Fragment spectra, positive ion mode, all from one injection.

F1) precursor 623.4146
{"ms2": [[165.091, 1.00, "C10H13O2+"], [540.006, 0.30], [166.093, 0.13], [477.991, 0.11], [558.015, 0.11], [475.990, 0.07], [455.986, 0.07], [393.968, 0.06], [413.979, 0.05], [541.003, 0.04], [331.952, 0.04], [457.975, 0.03], [415.972, 0.03], [137.097, 0.03]]}
Assignment: Ion C35H59O9+, likely [M+H]+ of C35H58O9; structure open. Elutes at 414 s.

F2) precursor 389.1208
{"ms2": [[359.074, 1.00, "C18H15O8+ (loss of C2H6)"], [175.083, 0.20], [360.080, 0.20], [374.102, 0.16], [389.122, 0.13, "C20H21O8+ precursor"], [313.075, 0.12], [341.066, 0.09, "C18H13O7+ (loss of C2H8O)"], [344.052, 0.07], [358.978, 0.06], [282.233, 0.05], [255.159, 0.05], [176.092, 0.05], [316.052, 0.04], [211.024, 0.04, "C9H7O6+ (loss of C11H14O2)"]]}
Assignment: Ion C20H21O8+, likely [M+H]+ of C20H20O8; structure open. Elutes at 275 s.

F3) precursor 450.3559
{"ms2": [[396.323, 1.00], [379.297, 0.74], [159.117, 0.54, "C12H15+"], [213.163, 0.50, "C16H21+"], [253.194, 0.46], [145.101, 0.41, "C11H13+"], [227.179, 0.39, "C17H23+"], [241.194, 0.36, "C18H25+"], [397.326, 0.36], [142.121, 0.35], [173.131, 0.34, "C13H17+"], [199.148, 0.31, "C15H19+"], [185.132, 0.28, "C14H17+"], [201.163, 0.24, "C15H21+"]]}
Assignment: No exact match. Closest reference: a known compound, CC(CCC(O)CCO)C1CCC2C3C(O)CC4CC(O)CCC4(C)C3CC(O)C12C ([M+H-H2O]+ 421.3312), shifted by +29.0265 (+CH3N). (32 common, 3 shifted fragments) That gives C27H48NO4+. Treat the relationship as a lead only. Elutes at 317 s.

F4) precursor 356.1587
{"ms2": [[106.028, 1.00, "C6H4NO+"], [175.085, 0.66, "C10H11N2O+ (loss of C9H11NO3)"], [220.105, 0.40], [202.095, 0.39], [221.093, 0.37, "C11H13N2O3+ (loss of C8H9NO)"], [188.107, 0.23, "C12H14NO+ (loss of C7H8N2O3)"], [189.101, 0.23, "C11H13N2O+ (loss of C8H9NO3)"], [238.124, 0.22, "C16H16NO+ (loss of C3H6N2O3)"], [174.104, 0.19], [124.041, 0.11], [107.034, 0.10], [123.055, 0.06, "C6H7N2O+"], [105.036, 0.05], [192.118, 0.05]]}
Assignment: Ion C19H22N3O4+, likely [M+H]+ of C19H21N3O4; structure open. Elutes at 181 s.

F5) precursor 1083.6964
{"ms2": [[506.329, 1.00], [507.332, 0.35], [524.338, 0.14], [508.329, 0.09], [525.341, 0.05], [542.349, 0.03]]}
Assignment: Ion formula C58H103N2O12S2+; adduct and structure open. Elutes at 296 s.
Ranked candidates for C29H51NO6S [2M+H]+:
3alpha,7alpha-dihydroxy-5beta-cholestan-26-oyl taurine, CC(CCCC(C)C1CCC2C3C(O)CC4CC(O)CCC4(C)C3CCC12C)C(=O)NCCS(=O)(=O)O 0.30
something else 0.70

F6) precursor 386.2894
{"ms2": [[95.085, 1.00, "C7H11+"], [386.288, 0.83, "C21H40NO5+ precursor"], [109.101, 0.73, "C8H13+"], [165.163, 0.37, "C12H21+"], [123.116, 0.35, "C9H15+"], [144.099, 0.31], [183.172, 0.28, "C12H23O+"], [97.103, 0.15], [145.101, 0.15], [107.086, 0.10, "C8H11+"], [121.097, 0.10], [232.117, 0.09, "C10H18NO5+ (loss of C11H22)"], [384.273, 0.09], [145.049, 0.08, "C6H9O4+"]]}
Assignment: Ion formula C21H40NO5+; adduct and structure open. Elutes at 309 s.

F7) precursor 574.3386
{"ms2": [[502.300, 1.00, "C29H44NO4S+ (loss of H8O4)"], [377.283, 0.56], [250.108, 0.39], [503.300, 0.36, "C26H47O7S+ (loss of C3H5NO)"], [520.310, 0.31, "C29H46NO5S+ (loss of 3 H2O)"], [251.178, 0.29, "C19H23+"], [126.022, 0.28, "C2H8NO3S+"], [145.101, 0.27, "C11H13+"], [378.287, 0.22], [159.118, 0.19, "C12H15+"], [225.164, 0.19, "C17H21+"], [157.101, 0.19, "C12H13+"], [211.148, 0.18, "C16H19+"], [253.192, 0.18]]}
Assignment: Ion C29H52NO8S+, likely [M+H]+ of C29H51NO8S; structure open. Elutes at 251 s.

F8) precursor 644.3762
{"ms2": [[341.302, 1.00, "C21H41O3+"], [188.091, 0.49, "C8H14NO4+"], [342.308, 0.20], [122.058, 0.16, "C7H8NO+"], [140.069, 0.14, "C7H10NO2+"], [152.069, 0.14, "C8H10NO2+"], [220.037, 0.12], [560.333, 0.12, "C28H51NO8P+ (loss of CH8O4)"], [206.103, 0.10, "C8H16NO5+"], [294.073, 0.08], [542.323, 0.07, "C28H49NO7P+ (loss of CH10O5)"], [170.079, 0.06, "C8H12NO3+"], [561.335, 0.06, "C25H54O11P+ (loss of C4H5NO)"], [189.095, 0.04]]}
Assignment: Ion C29H59NO12P+, likely [M+H]+ of C29H58NO12P; structure open. Elutes at 374 s.
Ranked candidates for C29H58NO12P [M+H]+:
CCCCCCCCCCCCCCCCCC(=O)OCC(O)COP(=O)(O)OCCNCC1(O)OCC(O)C(O)C1O 0.32
CCCCCCCCCCCCCCCCCC(=O)OC(CO)COP(=O)(O)OCCNCC1(O)OCC(O)C(O)C1O 0.17
something else 0.51

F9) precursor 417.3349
{"ms2": [[381.313, 1.00, "C27H41O+ (loss of 2 H2O)"], [109.100, 0.60, "C8H13+"], [255.209, 0.56, "C19H27+ (loss of C8H18O3)"], [147.117, 0.45, "C11H15+"], [145.101, 0.40, "C11H13+"], [199.147, 0.37, "C15H19+"], [363.305, 0.34, "C27H39+ (loss of 3 H2O)"], [213.165, 0.32, "C16H21+"], [382.318, 0.30], [417.332, 0.30, "C27H45O3+ precursor"], [159.116, 0.30, "C12H15+"], [173.135, 0.26], [187.146, 0.25], [201.164, 0.25, "C15H21+"]]}
Assignment: Ion formula C27H45O3+; adduct and structure open. Elutes at 347 s.

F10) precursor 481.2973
{"ms2": [[365.318, 1.00], [383.327, 0.90, "C27H43O+ (loss of H2O4S)"], [147.116, 0.66, "C11H15+"], [159.116, 0.63, "C12H15+"], [201.164, 0.60, "C15H21+"], [257.226, 0.55, "C19H29+"], [173.133, 0.55, "C13H17+"], [145.101, 0.54, "C11H13+"], [213.165, 0.48], [255.208, 0.43], [161.132, 0.40, "C12H17+"], [107.085, 0.38, "C8H11+"], [253.193, 0.36, "C19H25+"], [215.179, 0.35, "C16H23+"]]}
Assignment: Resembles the [M+H-H2O]+ spectrum of CARP toxin (CC(CCCC(CO)COS(=O)(=O)O)C1CCC2C3C(O)CC4CC(O)CCC4(C)C3CC(O)C12C, m/z 515.3037); the precursor differs by -H2O2. 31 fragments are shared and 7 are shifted. That gives C27H45O5S+. The formula is firmer than the structure. Elutes at 299 s.

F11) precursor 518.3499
{"ms2": [[465.303, 1.00, "C27H45O4S+ (loss of 2 H2O + NH3)"], [215.180, 0.44, "C16H23+"], [367.334, 0.39], [466.306, 0.30], [175.148, 0.25, "C13H19+"], [201.163, 0.21, "C15H21+"], [229.195, 0.21, "C17H25+"], [161.131, 0.21, "C12H17+"], [243.210, 0.20, "C18H27+"], [203.181, 0.20, "C12H27S+"], [147.117, 0.17, "C11H15+"], [257.225, 0.17, "C19H29+"], [189.163, 0.16, "C14H21+"], [149.132, 0.16, "C11H17+"]]}
Assignment: Ion C27H52NO6S+, likely [M+NH4]+ of C27H48O6S; structure open. Elutes at 361 s.
Ranked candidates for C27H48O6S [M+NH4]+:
CC(CCCC(C)C1CCC2C3C(O)CC4CC(O)CCC4(C)C3CCC12C)COS(=O)(=O)O (in silico) 0.07
CC(C)C(CCC(C)C1CCC2C3C(O)CC4CC(O)CCC4(C)C3CCC12C)OS(=O)(=O)O 0.06
something else 0.87

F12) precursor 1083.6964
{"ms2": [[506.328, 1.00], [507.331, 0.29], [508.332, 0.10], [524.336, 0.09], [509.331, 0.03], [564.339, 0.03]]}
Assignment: Ion formula C58H103N2O12S2+; adduct and structure open. Likely class: Steroids and steroid derivatives. Elutes at 329 s.
Ranked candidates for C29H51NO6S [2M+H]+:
3alpha,7alpha-dihydroxy-5beta-cholestan-26-oyl taurine, CC(CCCC(C)C1CCC2C3C(O)CC4CC(O)CCC4(C)C3CCC12C)C(=O)NCCS(=O)(=O)O 0.30
something else 0.70

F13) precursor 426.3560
{"ms2": [[426.354, 1.00, "C25H48NO4+ precursor"], [144.101, 0.34, "C7H14NO2+"], [367.275, 0.11], [265.249, 0.07], [297.208, 0.07, "C17H29O4+ (loss of C8H19N)"], [135.116, 0.07, "C10H15+"], [368.284, 0.06], [177.164, 0.05, "C13H21+"], [109.100, 0.05, "C8H13+"], [95.087, 0.05, "C7H11+"], [269.169, 0.04], [255.161, 0.04, "C14H23O4+ (loss of C11H25N)"], [247.243, 0.04, "C18H31+ (loss of C7H17NO4)"], [266.250, 0.04, "C17H32NO+ (loss of C8H16O3)"]]}
Assignment: Ion formula C25H48NO4+; adduct and structure open. Elutes at 379 s.

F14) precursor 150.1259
{"ms2": [[122.096, 1.00, "C8H12N+ (loss of C2H4)"], [107.071, 0.73], [150.128, 0.56, "C10H16N+ precursor"], [125.104, 0.25], [108.075, 0.24], [135.102, 0.21], [106.061, 0.20], [134.095, 0.19, "C9H12N+ (loss of CH4)"], [96.081, 0.17, "C6H10N+ (loss of C4H6)"], [121.086, 0.15], [98.079, 0.11], [111.092, 0.09], [123.100, 0.08], [123.965, 0.07]]}
Assignment: Ion formula C10H16N+; adduct and structure open. Elutes at 731 s.

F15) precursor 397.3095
{"ms2": [[397.309, 1.00, "C27H41O2+ precursor"], [173.094, 0.79, "C12H13O+"], [147.117, 0.73, "C11H15+"], [109.102, 0.68, "C8H13+"], [243.211, 0.63, "C18H27+ (loss of C9H14O2)"], [145.100, 0.54, "C11H13+"], [161.094, 0.52], [133.099, 0.49], [159.115, 0.49], [187.145, 0.48], [105.067, 0.43], [161.131, 0.41, "C12H17+"], [227.143, 0.41, "C16H19O+ (loss of C11H22O)"], [173.132, 0.41, "C13H17+"]]}
Assignment: Ion formula C27H41O2+; adduct and structure open. Elutes at 428 s.

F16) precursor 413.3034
{"ms2": [[277.215, 1.00, "C18H29O2+ (loss of C9H12O)"], [413.303, 0.73, "C27H41O3+ precursor"], [135.115, 0.43, "C10H15+"], [175.111, 0.41, "C12H15O+"], [161.097, 0.35, "C11H13O+"], [395.296, 0.28, "C27H39O2+ (loss of H2O)"], [367.299, 0.24], [95.084, 0.21, "C7H11+"], [149.132, 0.21, "C11H17+"], [121.098, 0.20], [149.095, 0.19, "C10H13O+"], [215.141, 0.18, "C15H19O+ (loss of C12H22O2)"], [107.084, 0.18, "C8H11+"], [278.216, 0.17]]}
Assignment: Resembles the [M+H]+ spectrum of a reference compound (CC(CCC(=O)O)C1CCC2C3=CC=C4CC(=O)CCC4(C)C3CCC21C, m/z 371.2581); the precursor differs by +C3H6. (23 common, 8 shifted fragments) Likely C27H40O3, observed as [M+H]+. The scaffold is a hypothesis. Elutes at 423 s.

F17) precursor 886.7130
{"ms2": [[399.322, 1.00, "C27H43O2+"], [381.313, 0.97, "C27H41O+"], [417.336, 0.88, "C27H45O3+"], [457.325, 0.44], [382.317, 0.29], [418.340, 0.28], [400.329, 0.22], [127.111, 0.19, "C8H15O+"], [363.303, 0.18, "C27H39+"], [383.326, 0.17], [452.373, 0.16, "C27H50NO4+"], [109.101, 0.16, "C8H13+"], [454.328, 0.14], [255.208, 0.08, "C19H27+"]]}
Assignment: Ion formula C54H96NO8+; adduct and structure open. Another ion of the same compound would help confirm this. Elutes at 348 s.

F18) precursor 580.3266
{"ms2": [[148.003, 1.00], [526.294, 0.31], [544.305, 0.26], [542.289, 0.12], [527.298, 0.10], [562.313, 0.09, "C29H49NNaO6S+ (loss of H2O)"], [545.307, 0.08], [578.286, 0.07], [524.279, 0.06], [543.290, 0.05], [504.312, 0.05], [580.322, 0.05, "C29H51NNaO7S+ precursor"], [560.288, 0.04], [149.006, 0.04]]}
Assignment: Ion formula C29H51NNaO7S+; adduct and structure open. Elutes at 291 s.

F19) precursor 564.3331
{"ms2": [[148.004, 1.00], [528.311, 0.70], [142.939, 0.31], [529.316, 0.28], [546.321, 0.10, "C29H49NNaO5S+ (loss of H2O)"], [530.302, 0.08], [523.213, 0.07], [150.002, 0.06], [367.153, 0.05], [378.145, 0.05], [529.261, 0.05], [177.955, 0.05], [527.300, 0.05], [136.050, 0.04]]}
Assignment: Ion C29H51NNaO6S+, likely [M+Na]+ of C29H51NO6S; structure open. Elutes at 378 s.
Ranked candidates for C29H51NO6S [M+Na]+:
3alpha,7alpha-dihydroxy-5beta-cholestan-26-oyl taurine, CC(CCCC(C)C1CCC2C3C(O)CC4CC(O)CCC4(C)C3CCC12C)C(=O)NCCS(=O)(=O)O 0.10
CC(C)OC1CCC2(C)C(C1)CC(O)C1C2CCC2(C)C(C(C)CCC(=O)NCCS(=O)(=O)O)CCC12 0.03
something else 0.87

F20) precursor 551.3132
{"ms2": [[533.304, 1.00, "C29H45N2O5S+ (loss of H2O)"], [408.289, 0.48], [534.304, 0.26], [551.314, 0.21], [426.298, 0.16, "C27H40NO3+ (loss of C2H7NO3S)"], [470.427, 0.16], [409.287, 0.15], [407.304, 0.08, "C27H39N2O+ (loss of C2H8O5S)"], [535.288, 0.07], [470.303, 0.04], [536.309, 0.04], [471.440, 0.03], [549.307, 0.03], [136.075, 0.03]]}
Assignment: Ion formula C29H47N2O6S+; adduct and structure open. Elutes at 230 s.

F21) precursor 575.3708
{"ms2": [[504.313, 1.00, "C29H46NO4S+ (loss of H9NO3)"], [505.317, 0.37], [379.296, 0.35], [199.147, 0.32, "C15H19+"], [126.021, 0.18, "C2H8NO3S+"], [250.110, 0.16, "C10H20NO4S+"], [161.131, 0.16, "C12H17+"], [159.118, 0.15, "C12H15+"], [213.164, 0.14, "C16H21+"], [185.133, 0.14, "C14H17+"], [506.316, 0.11], [255.212, 0.11], [227.180, 0.10, "C17H23+"], [424.251, 0.09]]}
Assignment: Ion C29H55N2O7S+, likely [M+NH4]+ of C29H51NO7S; structure open. Elutes at 273 s.
Ranked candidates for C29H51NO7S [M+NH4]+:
CC(CCCC(C)C1CCC2C3C(O)CC4CC(O)CCC4(C)C3CC(O)C12C)C(=O)NCCS(=O)(=O)O 0.47
something else 0.53

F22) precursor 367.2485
{"ms2": [[193.123, 1.00, "C12H17O2+ (loss of C9H18O3)"], [175.110, 0.43, "C12H15O+ (loss of C9H20O4)"], [147.117, 0.36, "C11H15+"], [331.225, 0.27, "C21H31O3+ (loss of 2 H2O)"], [349.236, 0.26, "C21H33O4+ (loss of H2O)"], [350.239, 0.11], [253.191, 0.09], [311.192, 0.08], [195.121, 0.08, "C8H19O5+ (loss of C13H16)"], [283.203, 0.08, "C20H27O+ (loss of CH8O4)"], [177.123, 0.08], [121.100, 0.08, "C9H13+"], [176.117, 0.08], [95.076, 0.07]]}
Assignment: Tentative composition C21H35O5+. Elutes at 228 s.

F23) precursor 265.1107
{"ms2": [[122.072, 1.00, "C6H8N3+ (loss of C6H9NOS)"], [144.049, 0.62, "C6H10NOS+ (loss of C6H7N3)"], [120.082, 0.14, "C8H10N+ (loss of C4H7N3OS)"], [123.075, 0.12], [200.125, 0.10], [263.086, 0.07], [113.020, 0.06], [137.053, 0.06], [145.049, 0.06], [248.119, 0.06], [118.085, 0.05], [123.057, 0.05, "C6H7N2O+ (loss of C6H10N2S)"], [144.023, 0.05, "C4H6N3OS+ (loss of C8H11N)"], [203.076, 0.05]]}
Assignment: Ion formula C12H17N4OS+; adduct and structure open. Elutes at 31 s.

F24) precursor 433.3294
{"ms2": [[147.117, 1.00, "C11H15+"], [379.300, 0.81, "C27H39O+ (loss of 3 H2O)"], [159.115, 0.70, "C12H15+"], [161.133, 0.61, "C12H17+"], [201.162, 0.58, "C15H21+"], [213.161, 0.56], [187.147, 0.53, "C14H19+"], [397.308, 0.52, "C27H41O2+ (loss of 2 H2O)"], [253.197, 0.46], [185.132, 0.45, "C14H17+"], [145.096, 0.42], [175.147, 0.40, "C13H19+"], [135.114, 0.37], [313.251, 0.36, "C22H33O+ (loss of C5H12O3)"]]}
Assignment: Ion formula C27H45O4+; adduct and structure open. Elutes at 364 s.

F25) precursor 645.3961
{"ms2": [[469.362, 1.00, "C29H50NaO3+ (loss of C6H8O6)"], [470.365, 0.34], [199.023, 0.25], [645.390, 0.09, "C35H58NaO9+ precursor"], [217.029, 0.08], [471.359, 0.05], [586.309, 0.04], [200.023, 0.03], [165.094, 0.03], [181.011, 0.02], [468.361, 0.02], [467.362, 0.02], [469.221, 0.02], [198.977, 0.02]]}
Assignment: Ion C35H58NaO9+, likely [M+Na]+ of C35H58O9; structure open. Elutes at 413 s.

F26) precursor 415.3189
{"ms2": [[397.309, 1.00, "C27H41O2+ (loss of H2O)"], [147.116, 0.88, "C11H15+"], [187.147, 0.80, "C14H19+"], [213.163, 0.79, "C16H21+"], [159.116, 0.78, "C12H15+"], [199.146, 0.63, "C15H19+"], [201.164, 0.61, "C15H21+"], [173.132, 0.57, "C13H17+"], [133.099, 0.56, "C10H13+"], [185.132, 0.55, "C14H17+"], [125.097, 0.51, "C8H13O+"], [145.100, 0.48, "C11H13+"], [171.115, 0.47], [119.083, 0.44]]}
Assignment: Ion formula C27H43O3+; adduct and structure open. Likely class: Steroids and steroid derivatives. Elutes at 323 s.

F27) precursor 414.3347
{"ms2": [[145.101, 1.00, "C11H13+"], [159.118, 0.85, "C12H15+"], [396.325, 0.57, "C27H42NO+ (loss of H2O)"], [253.191, 0.52], [213.164, 0.50, "C16H21+"], [173.129, 0.44], [227.176, 0.40], [199.148, 0.39, "C15H19+"], [379.296, 0.39, "C27H39O+ (loss of H2O + NH3)"], [107.084, 0.39], [119.086, 0.38, "C9H11+"], [161.131, 0.38, "C12H17+"], [185.132, 0.37, "C14H17+"], [135.116, 0.36, "C10H15+"]]}
Assignment: Ion formula C27H44NO2+; adduct and structure open. Elutes at 317 s.

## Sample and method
Source given for the study: animalia
MS platform: maXis
Preparation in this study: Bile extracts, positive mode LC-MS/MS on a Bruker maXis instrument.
Method: positive mode LC-MS/MS, maXis
Material: bile
Data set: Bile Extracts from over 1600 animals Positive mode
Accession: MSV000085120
